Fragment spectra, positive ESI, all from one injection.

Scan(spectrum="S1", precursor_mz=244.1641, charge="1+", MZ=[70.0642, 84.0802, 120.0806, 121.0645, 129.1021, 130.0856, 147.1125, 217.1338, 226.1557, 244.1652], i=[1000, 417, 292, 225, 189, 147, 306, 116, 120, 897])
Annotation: The ion is C11H22N3O3+. Likely class: Carboxylic acids and derivatives. Confidence 1.00. Elutes at 62 s.
Peak assignments: 70.0642 = C4H8N+ loss of C7H14N2O3; 84.0802 = C5H10N+ loss of C6H12N2O3; 121.0645 = C8H9O+ loss of C3H13N3O2; 129.1021 = C6H13N2O+ loss of C5H9NO2; 130.0856 = C6H12NO2+ loss of C5H10N2O; 147.1125 = C6H15N2O2+ loss of C5H7NO; 244.1652 = precursor

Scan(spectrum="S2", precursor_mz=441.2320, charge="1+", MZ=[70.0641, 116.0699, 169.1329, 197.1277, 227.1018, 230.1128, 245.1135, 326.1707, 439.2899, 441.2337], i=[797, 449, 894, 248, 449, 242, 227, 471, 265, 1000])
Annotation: C20H33N4O7+; most likely C20H32N4O7 as [M+H]+. No structure assigned. Confidence 0.95. Elutes at 64 s.
Peak assignments: 70.0641 = C4H8N+; 116.0699 = C5H10NO2+; 169.1329 = C9H17N2O+; 197.1277 = C10H17N2O2+; 227.1018 = C10H15N2O4+; 230.1128 = C9H16N3O4+; 441.2337 = precursor
Ranked candidates for C20H32N4O7 [M+H]+: CC(C)C(NC(=O)C1CCCN1)C(=O)NC(CCC(=O)O)C(=O)N1CCCC1C(=O)O (in silico): 22%; not listed: 78%

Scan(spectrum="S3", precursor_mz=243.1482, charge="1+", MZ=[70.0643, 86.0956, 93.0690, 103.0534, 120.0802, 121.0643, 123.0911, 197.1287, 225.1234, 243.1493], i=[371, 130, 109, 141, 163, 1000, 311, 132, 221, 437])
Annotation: The ion is C15H19N2O+. Confidence 0.99. Elutes at 66 s.
Peak assignments: 70.0643 = C4H8N+ loss of C11H11NO; 86.0956 = C5H12N+ loss of C10H7NO; 93.0690 = C7H9+ loss of C8H10N2O; 103.0534 = C8H7+ loss of C7H12N2O; 121.0643 = C8H9O+ loss of C7H10N2; 123.0911 = C7H11N2+ loss of C8H8O; 243.1493 = precursor

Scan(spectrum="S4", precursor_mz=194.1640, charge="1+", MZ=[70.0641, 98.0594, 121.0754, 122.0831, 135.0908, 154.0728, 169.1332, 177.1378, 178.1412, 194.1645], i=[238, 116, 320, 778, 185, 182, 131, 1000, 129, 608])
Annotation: C11H20N3+; most likely C11H19N3 as [M+H]+. No structure assigned. Confidence 0.94. Elutes at 73 s.
Peak assignments: 70.0641 = C4H8N+ loss of C7H12N2; 121.0754 = C7H9N2+ loss of C4H11N; 122.0831 = C7H10N2+•; 135.0908 = C8H11N2+ loss of C3H9N; 177.1378 = C11H17N2+ loss of NH3; 194.1645 = precursor

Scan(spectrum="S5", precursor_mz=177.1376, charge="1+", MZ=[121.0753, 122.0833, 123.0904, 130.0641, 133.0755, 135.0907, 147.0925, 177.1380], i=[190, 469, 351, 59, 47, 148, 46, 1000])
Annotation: The ion is C11H17N2+. Confidence 1.00. Elutes at 73 s.
Peak assignments: 121.0753 = C7H9N2+ loss of C4H8; 122.0833 = C7H10N2+•; 123.0904 = C7H11N2+ loss of C4H6; 133.0755 = C8H9N2+ loss of C3H8; 135.0907 = C8H11N2+ loss of C3H6; 177.1380 = precursor

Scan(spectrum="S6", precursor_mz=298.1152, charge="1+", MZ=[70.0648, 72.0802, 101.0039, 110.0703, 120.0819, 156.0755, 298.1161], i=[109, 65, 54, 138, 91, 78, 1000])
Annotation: The ion is C14H17N3NaO3+. Likely class: Carboxylic acids and derivatives. This ion alone may not settle the call. Confidence 0.97. Elutes at 90 s.
Peak assignments: 70.0648 = C4H8N+; 72.0802 = C4H10N+; 110.0703 = C5H8N3+ loss of C9H9NaO3; 156.0755 = C6H10N3O2+ loss of C8H7NaO; 298.1161 = precursor

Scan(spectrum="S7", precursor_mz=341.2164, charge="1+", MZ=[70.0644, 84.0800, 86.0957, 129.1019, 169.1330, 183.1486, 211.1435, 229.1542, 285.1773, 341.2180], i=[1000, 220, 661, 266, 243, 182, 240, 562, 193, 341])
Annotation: C16H29N4O4+; most likely C16H28N4O4 as [M+H]+. No structure assigned. Confidence 0.92. Elutes at 141 s.
Peak assignments: 70.0644 = C4H8N+; 84.0800 = C5H10N+; 86.0957 = C5H12N+; 129.1019 = C6H13N2O+; 169.1330 = C9H17N2O+ loss of C7H12N2O3; 341.2180 = precursor

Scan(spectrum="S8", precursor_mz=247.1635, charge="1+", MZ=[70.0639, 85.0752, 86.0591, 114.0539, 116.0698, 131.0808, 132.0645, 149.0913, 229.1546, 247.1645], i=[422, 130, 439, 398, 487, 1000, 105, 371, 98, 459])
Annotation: C11H23N2O4+; most likely C11H22N2O4 as [M+H]+. No structure assigned. Confidence 0.99. Elutes at 189 s.
Peak assignments: 70.0639 = C4H8N+ loss of C7H15NO4; 85.0752 = C4H9N2+ loss of C7H14O4; 86.0591 = C4H8NO+ loss of C7H15NO3; 114.0539 = C5H8NO2+ loss of C6H15NO2; 116.0698 = C5H10NO2+ loss of C6H13NO2; 131.0808 = C5H11N2O2+ loss of C6H12O2; 132.0645 = C5H10NO3+ loss of C6H13NO; 149.0913 = C5H13N2O3+ loss of C6H10O; 247.1645 = precursor
Ranked candidates for C11H22N2O4 [M+H]+: 2-amino-5-[hexanoyl(hydroxy)amino]pentanoic acid, CCCCCC(=O)N(O)CCCC(N)C(=O)O: 19%; not listed: 81%

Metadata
Organism: Burkholderia
Mass spectrometer: impact
Time: 24 h
Extract: solid-phase extraction
Medium: LB
Strain: Burkholderia multivorans ATCC 17616
Title: Burkholderia trimethoprim LB
Tags: Burkholderia, Trimethoprim
